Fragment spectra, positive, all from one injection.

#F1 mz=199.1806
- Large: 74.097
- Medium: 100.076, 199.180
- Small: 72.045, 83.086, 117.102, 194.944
Ion formula C11H23N2O+; adduct and structure open. May be an in-source fragment. Observed at 167 s.
Assigned peaks: m/z 199.180 C11H23N2O+ (precursor); m/z 100.076 C5H10NO+; m/z 83.086 C6H11+; m/z 74.097 C4H12N+

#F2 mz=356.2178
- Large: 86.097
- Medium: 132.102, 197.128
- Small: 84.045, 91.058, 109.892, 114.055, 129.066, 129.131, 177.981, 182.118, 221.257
Ion formula C17H30N3O5+; adduct and structure open. Observed at 168 s.
Assigned peaks: m/z 197.128 C10H17N2O2+; m/z 182.118 C10H16NO2+; m/z 132.102 C6H14NO2+; m/z 129.066 C5H9N2O2+; m/z 86.097 C5H12N+; m/z 84.045 C4H6NO+

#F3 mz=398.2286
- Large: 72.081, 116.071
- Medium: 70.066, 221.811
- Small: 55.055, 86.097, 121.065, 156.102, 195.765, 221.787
Likely formula C19H31N3O6 ([M+H]+, ion C19H32N3O6+). Observed at 169 s.
Assigned peaks: m/z 156.102 C8H14NO2+; m/z 121.065 C8H9O+; m/z 116.071 C5H10NO2+; m/z 86.097 C5H12N+; m/z 72.081 C4H10N+; m/z 70.066 C4H8N+; m/z 55.055 C4H7+

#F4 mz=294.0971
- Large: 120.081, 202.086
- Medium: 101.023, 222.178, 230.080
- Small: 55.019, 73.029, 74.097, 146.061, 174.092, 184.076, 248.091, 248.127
Likely formula C14H15NO6 ([M+H]+, ion C14H16NO6+). Observed at 170 s.
Candidates for C14H15NO6 [M+H]+, with the chance of each: O=C(O)CCC(=O)C(=O)NC(Cc1ccccc1)C(=O)O (in silico): 0.19; O=C(CCC(=O)C(=O)O)NC(Cc1ccccc1)C(=O)O (in silico): 0.03; something else: 0.78
Assigned peaks: m/z 202.086 C12H12NO2+; m/z 184.076 C12H10NO+; m/z 174.092 C11H12NO+; m/z 146.061 C9H8NO+; m/z 120.081 C8H10N+; m/z 101.023 C4H5O3+; m/z 73.029 C3H5O2+; m/z 55.019 C3H3O+

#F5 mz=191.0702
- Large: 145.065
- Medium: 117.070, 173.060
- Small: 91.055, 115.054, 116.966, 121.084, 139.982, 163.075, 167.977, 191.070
Ion formula C11H11O3+; adduct and structure open. Observed at 171 s.
Candidates for C11H12O4 [M+H-H2O]+, with the chance of each: Benzylsuccinic acid, O=C(O)CC(Cc1ccccc1)C(=O)O: 0.30; something else: 0.70
Assigned peaks: m/z 191.070 C11H11O3+ (precursor); m/z 173.060 C11H9O2+; m/z 163.075 C10H11O2+; m/z 145.065 C10H9O+; m/z 117.070 C9H9+

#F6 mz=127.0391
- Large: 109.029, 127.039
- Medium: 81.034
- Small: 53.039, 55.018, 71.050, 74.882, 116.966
Ion formula C6H7O3+; adduct and structure open. Observed at 171 s.
Assigned peaks: m/z 127.039 C6H7O3+ (precursor); m/z 109.029 C6H5O2+; m/z 81.034 C5H5O+; m/z 71.050 C4H7O+; m/z 55.018 C3H3O+; m/z 53.039 C4H5+

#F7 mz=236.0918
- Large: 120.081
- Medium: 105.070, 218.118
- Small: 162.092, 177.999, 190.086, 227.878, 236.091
Likely formula C12H13NO4 ([M+H]+, ion C12H14NO4+). Observed at 173 s.
Assigned peaks: m/z 236.091 C12H14NO4+ (precursor); m/z 190.086 C11H12NO2+; m/z 162.092 C10H12NO+; m/z 120.081 C8H10N+; m/z 105.070 C8H9+

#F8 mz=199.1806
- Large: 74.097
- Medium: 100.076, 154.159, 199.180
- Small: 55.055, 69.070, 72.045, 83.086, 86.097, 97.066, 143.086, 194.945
Ion formula C11H23N2O+; adduct and structure open. Class: Organic carbonic acids and derivatives. May be an in-source fragment. Observed at 173 s.
Assigned peaks: m/z 199.180 C11H23N2O+ (precursor); m/z 154.159 C10H20N+; m/z 100.076 C5H10NO+; m/z 86.097 C5H12N+; m/z 83.086 C6H11+; m/z 74.097 C4H12N+; m/z 72.045 C3H6NO+

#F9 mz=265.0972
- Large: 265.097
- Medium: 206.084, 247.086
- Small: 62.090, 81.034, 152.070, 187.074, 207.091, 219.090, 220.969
Likely formula C16H12N2O2 ([M+H]+, ion C16H13N2O2+). Observed at 174 s.
Candidates for C16H12N2O2 [M+H]+, with the chance of each: Perlolyrine, OCc1ccc(-c2nccc3c2[nH]c2ccccc23)o1: 0.45; [2-(9H-pyrido[3,4-b]indol-1-yl)furan-3-yl]methanol, OCc1ccoc1-c1nccc2c1[nH]c1ccccc12: 0.25; OCc1ccc(-c2nccc3[nH]c4ccccc4c23)o1: 0.06; something else: 0.24
Assigned peaks: m/z 265.097 C16H13N2O2+ (precursor); m/z 247.086 C16H11N2O+; m/z 207.091 C14H11N2+; m/z 206.084 C14H10N2+•; m/z 81.034 C5H5O+

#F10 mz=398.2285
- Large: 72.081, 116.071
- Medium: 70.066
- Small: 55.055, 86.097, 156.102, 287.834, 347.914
Likely formula C19H31N3O6 ([M+H]+, ion C19H32N3O6+). Observed at 174 s.
Assigned peaks: m/z 156.102 C8H14NO2+; m/z 116.071 C5H10NO2+; m/z 86.097 C5H12N+; m/z 72.081 C4H10N+; m/z 70.066 C4H8N+; m/z 55.055 C4H7+

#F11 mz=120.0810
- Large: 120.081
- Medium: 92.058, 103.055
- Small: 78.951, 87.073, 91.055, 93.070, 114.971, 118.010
Ion formula C8H10N+; adduct and structure open. Observed at 175 s.
Assigned peaks: m/z 120.081 C8H10N+ (precursor); m/z 103.055 C8H7+; m/z 93.070 C7H9+; m/z 91.055 C7H7+

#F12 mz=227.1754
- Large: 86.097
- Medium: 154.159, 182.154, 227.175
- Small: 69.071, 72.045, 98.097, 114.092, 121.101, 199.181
Ion formula C12H23N2O2+; adduct and structure open. Observed at 176 s.
Assigned peaks: m/z 227.175 C12H23N2O2+ (precursor); m/z 199.181 C11H23N2O+; m/z 182.154 C11H20NO+; m/z 154.159 C10H20N+; m/z 114.092 C6H12NO+; m/z 86.097 C5H12N+; m/z 69.071 C5H9+

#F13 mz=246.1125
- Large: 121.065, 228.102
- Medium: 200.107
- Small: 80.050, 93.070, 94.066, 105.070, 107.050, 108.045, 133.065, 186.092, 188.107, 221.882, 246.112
Ion formula C14H16NO3+; adduct and structure open. Observed at 176 s.
Assigned peaks: m/z 246.112 C14H16NO3+ (precursor); m/z 228.102 C14H14NO2+; m/z 200.107 C13H14NO+; m/z 188.107 C12H14NO+; m/z 186.092 C12H12NO+; m/z 133.065 C9H9O+; m/z 121.065 C8H9O+; m/z 108.045 C6H6NO+; m/z 107.050 C7H7O+; m/z 94.066 C6H8N+; m/z 80.050 C5H6N+

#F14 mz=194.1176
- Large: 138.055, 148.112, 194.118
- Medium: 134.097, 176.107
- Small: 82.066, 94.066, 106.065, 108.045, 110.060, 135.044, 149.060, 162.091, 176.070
Likely formula C11H15NO2 ([M+H]+, ion C11H16NO2+). Observed at 177 s.
Assigned peaks: m/z 194.118 C11H16NO2+ (precursor); m/z 176.107 C11H14NO+; m/z 162.091 C10H12NO+; m/z 149.060 C9H9O2+; m/z 148.112 C10H14N+; m/z 138.055 C7H8NO2+; m/z 135.044 C8H7O2+; m/z 134.097 C9H12N+; m/z 110.060 C6H8NO+; m/z 108.045 C6H6NO+; m/z 106.065 C7H8N+; m/z 94.066 C6H8N+; m/z 82.066 C5H8N+

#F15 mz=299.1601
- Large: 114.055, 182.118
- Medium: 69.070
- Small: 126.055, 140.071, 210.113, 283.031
Best ion formula, uncertain: C14H23N2O5+. Class: Carboxylic acids and derivatives. Observed at 177 s.
Assigned peaks: m/z 210.113 C11H16NO3+; m/z 182.118 C10H16NO2+; m/z 114.055 C5H8NO2+; m/z 69.070 C5H9+

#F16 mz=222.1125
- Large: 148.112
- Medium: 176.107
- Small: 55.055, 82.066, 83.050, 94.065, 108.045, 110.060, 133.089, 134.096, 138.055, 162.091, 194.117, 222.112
Likely formula C12H15NO3 ([M+H]+, ion C12H16NO3+). Observed at 178 s.
Candidates for C12H15NO3 [M+H]+, with the chance of each: CCC(C)C1C(=O)OCc2ccc(C=O)n21: 0.15; CC(C)CC1C(=O)OCc2ccc(C=O)n21: 0.12; Cc1ccc(C=O)n1C1C(=O)OC(C)C1C (in silico): 0.03; something else: 0.70
Assigned peaks: m/z 222.112 C12H16NO3+ (precursor); m/z 194.117 C11H16NO2+; m/z 176.107 C11H14NO+; m/z 162.091 C10H12NO+; m/z 148.112 C10H14N+; m/z 138.055 C7H8NO2+; m/z 134.096 C9H12N+; m/z 110.060 C6H8NO+; m/z 108.045 C6H6NO+; m/z 94.065 C6H8N+; m/z 83.050 C5H7O+; m/z 82.066 C5H8N+; m/z 55.055 C4H7+

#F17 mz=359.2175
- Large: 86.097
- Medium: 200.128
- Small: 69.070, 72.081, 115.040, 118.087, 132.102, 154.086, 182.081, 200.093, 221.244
Likely formula C17H30N2O6 ([M+H]+, ion C17H31N2O6+). Observed at 178 s.
Candidates for C17H30N2O6 [M+H]+, with the chance of each: CCC(C)C(NC(=O)C(NC(=O)CCCC(=O)O)C(C)CC)C(=O)O (in silico): 0.12; something else: 0.88
Assigned peaks: m/z 200.128 C10H18NO3+; m/z 182.081 C9H12NO3+; m/z 154.086 C8H12NO2+; m/z 132.102 C6H14NO2+; m/z 115.040 C5H7O3+; m/z 86.097 C5H12N+; m/z 72.081 C4H10N+

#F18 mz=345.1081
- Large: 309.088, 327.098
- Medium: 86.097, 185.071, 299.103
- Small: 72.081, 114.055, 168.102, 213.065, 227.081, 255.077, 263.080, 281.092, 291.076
Likely formula C17H16N2O6 ([M+H]+, ion C17H17N2O6+). Observed at 178 s.
Candidates for C17H16N2O6 [M+H]+, with the chance of each: O=C(O)c1cc2c([nH]c3ccccc32)c(C(=O)CC(O)C(O)CO)n1 (in silico): 0.07; O=C(C(=O)C(O)C(O)C(O)CO)c1nccc2c1[nH]c1ccccc12 (in silico): 0.03; something else: 0.90
Assigned peaks: m/z 327.098 C17H15N2O5+; m/z 309.088 C17H13N2O4+; m/z 299.103 C16H15N2O4+; m/z 291.076 C17H11N2O3+; m/z 281.092 C16H13N2O3+; m/z 255.077 C14H11N2O3+; m/z 185.071 C11H9N2O+; m/z 114.055 C5H8NO2+; m/z 72.081 C4H10N+

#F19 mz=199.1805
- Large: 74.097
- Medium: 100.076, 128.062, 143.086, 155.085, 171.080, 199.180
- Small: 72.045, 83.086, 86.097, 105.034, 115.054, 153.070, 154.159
Ion formula C11H23N2O+; adduct and structure open. May be an in-source fragment. Observed at 179 s.
Assigned peaks: m/z 199.180 C11H23N2O+ (precursor); m/z 154.159 C10H20N+; m/z 100.076 C5H10NO+; m/z 86.097 C5H12N+; m/z 83.086 C6H11+; m/z 74.097 C4H12N+; m/z 72.045 C3H6NO+

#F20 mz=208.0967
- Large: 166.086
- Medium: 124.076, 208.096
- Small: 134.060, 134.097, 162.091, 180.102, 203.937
Likely formula C11H13NO3 ([M+H]+, ion C11H14NO3+). Observed at 181 s.
Assigned peaks: m/z 208.096 C11H14NO3+ (precursor); m/z 180.102 C10H14NO2+; m/z 166.086 C9H12NO2+; m/z 162.091 C10H12NO+; m/z 134.060 C8H8NO+; m/z 124.076 C7H10NO+

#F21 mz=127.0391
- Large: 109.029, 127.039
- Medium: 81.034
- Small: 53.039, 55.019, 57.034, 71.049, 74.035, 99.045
Ion formula C6H7O3+; adduct and structure open. Observed at 181 s.
Assigned peaks: m/z 127.039 C6H7O3+ (precursor); m/z 109.029 C6H5O2+; m/z 99.045 C5H7O2+; m/z 81.034 C5H5O+; m/z 71.049 C4H7O+; m/z 57.034 C3H5O+; m/z 55.019 C3H3O+; m/z 53.039 C4H5+

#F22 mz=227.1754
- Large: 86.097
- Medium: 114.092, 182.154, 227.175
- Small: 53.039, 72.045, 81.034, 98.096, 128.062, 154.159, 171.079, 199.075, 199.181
Ion formula C12H23N2O2+; adduct and structure open. Observed at 181 s.
Assigned peaks: m/z 227.175 C12H23N2O2+ (precursor); m/z 199.181 C11H23N2O+; m/z 182.154 C11H20NO+; m/z 154.159 C10H20N+; m/z 114.092 C6H12NO+; m/z 98.096 C6H12N+; m/z 86.097 C5H12N+; m/z 81.034 C5H5O+; m/z 72.045 C3H6NO+

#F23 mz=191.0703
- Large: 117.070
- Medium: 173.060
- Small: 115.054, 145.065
Ion formula C11H11O3+; adduct and structure open. Observed at 182 s.
Assigned peaks: m/z 173.060 C11H9O2+; m/z 145.065 C10H9O+; m/z 117.070 C9H9+; m/z 115.054 C9H7+

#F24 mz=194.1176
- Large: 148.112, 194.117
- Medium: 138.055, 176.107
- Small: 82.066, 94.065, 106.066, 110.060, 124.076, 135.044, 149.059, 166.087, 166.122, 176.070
Ion formula C11H16NO2+; adduct and structure open. May be an in-source fragment. Observed at 182 s.
Assigned peaks: m/z 194.117 C11H16NO2+ (precursor); m/z 176.107 C11H14NO+; m/z 166.122 C10H16NO+; m/z 166.087 C9H12NO2+; m/z 149.059 C9H9O2+; m/z 148.112 C10H14N+; m/z 138.055 C7H8NO2+; m/z 135.044 C8H7O2+; m/z 124.076 C7H10NO+; m/z 110.060 C6H8NO+; m/z 106.066 C7H8N+; m/z 94.065 C6H8N+; m/z 82.066 C5H8N+

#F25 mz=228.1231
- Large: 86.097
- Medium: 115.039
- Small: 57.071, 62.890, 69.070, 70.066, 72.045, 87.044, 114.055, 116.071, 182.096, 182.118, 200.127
Ion formula C11H18NO4+; adduct and structure open. Observed at 183 s.
Candidates for C11H19NO5 [M+H-H2O]+, with the chance of each: 2-(4-carboxybutanoylamino)-3-methylpentanoic acid, CCC(C)C(NC(=O)CCCC(=O)O)C(=O)O: 0.10; something else: 0.90
Assigned peaks: m/z 182.118 C10H16NO2+; m/z 116.071 C5H10NO2+; m/z 115.039 C5H7O3+; m/z 114.055 C5H8NO2+; m/z 87.044 C4H7O2+; m/z 86.097 C5H12N+; m/z 70.066 C4H8N+; m/z 69.070 C5H9+; m/z 57.071 C4H9+

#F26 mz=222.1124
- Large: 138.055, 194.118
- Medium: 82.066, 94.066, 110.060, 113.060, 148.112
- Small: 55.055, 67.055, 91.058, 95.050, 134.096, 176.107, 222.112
Likely formula C12H15NO3 ([M+H]+, ion C12H16NO3+). Observed at 183 s.
Candidates for C12H15NO3 [M+H]+, with the chance of each: CCC(C)C1C(=O)OCc2ccc(C=O)n21: 0.31; Cc1ccc(C=O)n1C1C(=O)OC(C)C1C (in silico): 0.03; something else: 0.66
Assigned peaks: m/z 222.112 C12H16NO3+ (precursor); m/z 194.118 C11H16NO2+; m/z 176.107 C11H14NO+; m/z 148.112 C10H14N+; m/z 138.055 C7H8NO2+; m/z 113.060 C6H9O2+; m/z 110.060 C6H8NO+; m/z 95.050 C6H7O+; m/z 94.066 C6H8N+; m/z 82.066 C5H8N+; m/z 67.055 C5H7+

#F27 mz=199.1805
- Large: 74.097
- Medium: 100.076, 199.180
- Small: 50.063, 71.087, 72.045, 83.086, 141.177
Ion formula C11H23N2O+; adduct and structure open. May be an in-source fragment. Observed at 184 s.
Assigned peaks: m/z 199.180 C11H23N2O+ (precursor); m/z 100.076 C5H10NO+; m/z 83.086 C6H11+; m/z 74.097 C4H12N+; m/z 72.045 C3H6NO+

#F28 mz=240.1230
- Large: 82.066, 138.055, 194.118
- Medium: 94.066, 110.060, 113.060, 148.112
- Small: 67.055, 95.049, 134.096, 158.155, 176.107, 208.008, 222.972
Likely formula C12H17NO4 ([M+H]+, ion C12H18NO4+). Observed at 185 s.
Assigned peaks: m/z 194.118 C11H16NO2+; m/z 176.107 C11H14NO+; m/z 148.112 C10H14N+; m/z 138.055 C7H8NO2+; m/z 113.060 C6H9O2+; m/z 110.060 C6H8NO+; m/z 95.049 C6H7O+; m/z 94.066 C6H8N+; m/z 82.066 C5H8N+; m/z 67.055 C5H7+

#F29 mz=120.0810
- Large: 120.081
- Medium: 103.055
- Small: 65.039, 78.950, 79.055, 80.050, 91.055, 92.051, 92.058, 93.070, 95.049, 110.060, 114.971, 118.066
Ion formula C8H10N+; adduct and structure open. Class: Organonitrogen compounds. Observed at 187 s.
Assigned peaks: m/z 120.081 C8H10N+ (precursor); m/z 103.055 C8H7+; m/z 93.070 C7H9+; m/z 91.055 C7H7+; m/z 80.050 C5H6N+; m/z 65.039 C5H5+

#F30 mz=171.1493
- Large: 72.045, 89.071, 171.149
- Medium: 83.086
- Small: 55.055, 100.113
Likely formula C9H18N2O ([M+H]+, ion C9H19N2O+). Observed at 187 s.
Candidates for C9H18N2O [M+H]+, with the chance of each: 3-Cyclohexyl-1,1-dimethylurea, CN(C)C(=O)NC1CCCCC1: 0.28; something else: 0.72
Assigned peaks: m/z 171.149 C9H19N2O+ (precursor); m/z 100.113 C6H14N+; m/z 89.071 C3H9N2O+; m/z 83.086 C6H11+; m/z 72.045 C3H6NO+; m/z 55.055 C4H7+

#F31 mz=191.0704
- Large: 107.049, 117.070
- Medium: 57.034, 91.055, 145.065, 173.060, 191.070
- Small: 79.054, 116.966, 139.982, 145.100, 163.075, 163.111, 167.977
Ion formula C11H11O3+; adduct and structure open. Observed at 188 s.
Assigned peaks: m/z 191.070 C11H11O3+ (precursor); m/z 173.060 C11H9O2+; m/z 163.075 C10H11O2+; m/z 145.065 C10H9O+; m/z 117.070 C9H9+; m/z 107.049 C7H7O+; m/z 91.055 C7H7+; m/z 79.054 C6H7+; m/z 57.034 C3H5O+

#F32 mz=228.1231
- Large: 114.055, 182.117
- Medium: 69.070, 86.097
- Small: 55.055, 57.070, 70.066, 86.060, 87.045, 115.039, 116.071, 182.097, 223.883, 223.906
Ion formula C11H18NO4+; adduct and structure open. Class: Carboxylic acids and derivatives. Observed at 188 s.
Candidates, with the chance of each: CCC(C)C(C(=O)O)N1C(=O)CC(C)C1=O as [M+H]+: 0.06; CCC(C)C(NC(=O)C(C)CC(=O)O)C(=O)O as [M+H-H2O]+ (in silico): 0.04; something else: 0.90
Assigned peaks: m/z 182.117 C10H16NO2+; m/z 116.071 C5H10NO2+; m/z 115.039 C5H7O3+; m/z 114.055 C5H8NO2+; m/z 86.097 C5H12N+; m/z 70.066 C4H8N+; m/z 69.070 C5H9+; m/z 57.070 C4H9+

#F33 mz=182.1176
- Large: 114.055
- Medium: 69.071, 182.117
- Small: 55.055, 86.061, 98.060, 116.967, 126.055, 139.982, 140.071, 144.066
Ion formula C10H16NO2+; adduct and structure open. Observed at 189 s.
Candidates for C10H15NO2 [M+H]+, with the chance of each: 3-methyl-1-(3-methylbut-2-enyl)pyrrolidine-2,5-dione, CC(C)=CCN1C(=O)CC(C)C1=O: 0.13; 3-methyl-1-pent-2-enylpyrrolidine-2,5-dione, CCC=CCN1C(=O)CC(C)C1=O: 0.07; 1-pent-4-enylpiperidine-2,6-dione, C=CCCCN1C(=O)CCCC1=O: 0.05; something else: 0.75
Assigned peaks: m/z 182.117 C10H16NO2+ (precursor); m/z 114.055 C5H8NO2+; m/z 86.061 C4H8NO+; m/z 69.071 C5H9+

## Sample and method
Organisms in the study include: Botrytis cinerea, Bacillus subtilis
MS platform: Q Exactive HF
Study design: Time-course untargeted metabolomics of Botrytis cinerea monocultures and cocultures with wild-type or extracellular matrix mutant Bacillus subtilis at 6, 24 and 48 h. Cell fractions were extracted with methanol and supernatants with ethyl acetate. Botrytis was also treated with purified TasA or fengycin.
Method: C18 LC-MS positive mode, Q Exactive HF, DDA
Project: Botrytis-Bacillus - Interaction
Tags: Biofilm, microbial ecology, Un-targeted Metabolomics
